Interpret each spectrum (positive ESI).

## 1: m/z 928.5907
strong (>30%): 651.5350
weak (<5%): 339.2894 [C21H39O3+]
-> Level 3: PI 40:6 | C49H83O13P | [M+NH4]+. Elutes at 7.4 min. CE 22.5.

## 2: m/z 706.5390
strong (>30%): 184.0734 [C5H15NO4P+]
medium (5-30%): 185.0770 186.0776
weak (<5%): 706.5308 [C38H77NO8P+ (precursor)]
-> C38H77NO8P+; most likely C38H76NO8P as [M+H]+. No structure assigned. Elutes at 7.4 min. CE 22.5.

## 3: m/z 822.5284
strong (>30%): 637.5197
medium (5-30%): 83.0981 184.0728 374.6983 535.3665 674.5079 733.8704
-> Lipid: PS 39:6 (C45H76NO10P, [M+H]+). Elutes at 7.4 min. CE 22.5.

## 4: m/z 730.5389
strong (>30%): 184.0734 [C5H15NO4P+]
medium (5-30%): 730.5381 [C40H77NO8P+ (precursor)]
-> Ion formula C40H77NO8P+; adduct and structure open. Likely class: Glycerophospholipids. Elutes at 7.4 min. CE 22.5.

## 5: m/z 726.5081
strong (>30%): 585.4890 [C38H65O4+]
medium (5-30%): 311.2595 [C19H35O3+] 543.4933 667.4814
weak (<5%): 59.9037 65.0544 83.0856 [C6H11+] 86.0968 95.0860 135.1167 408.3562 542.4897 586.0925 611.5178 636.6177 649.9570 666.4816
-> C40H73NO8P+; most likely C40H72NO8P as [M+H]+. No structure assigned. Elutes at 7.4 min. CE 22.5.

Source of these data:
Species: Homo sapiens
Acquired on: Thermo Q Exactive Orbitrap
Study design: Monophasic lipid extraction was characterised in HepG2 cancer cells. Cells were treated with a desaturase inhibitor for 24 h and compared with untreated controls to see changes in lipid families.
Treatment: untreated control
Time: 24 h
Material: HepG2 cells
Method: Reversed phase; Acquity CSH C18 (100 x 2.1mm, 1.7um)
Strain: HepG2
Data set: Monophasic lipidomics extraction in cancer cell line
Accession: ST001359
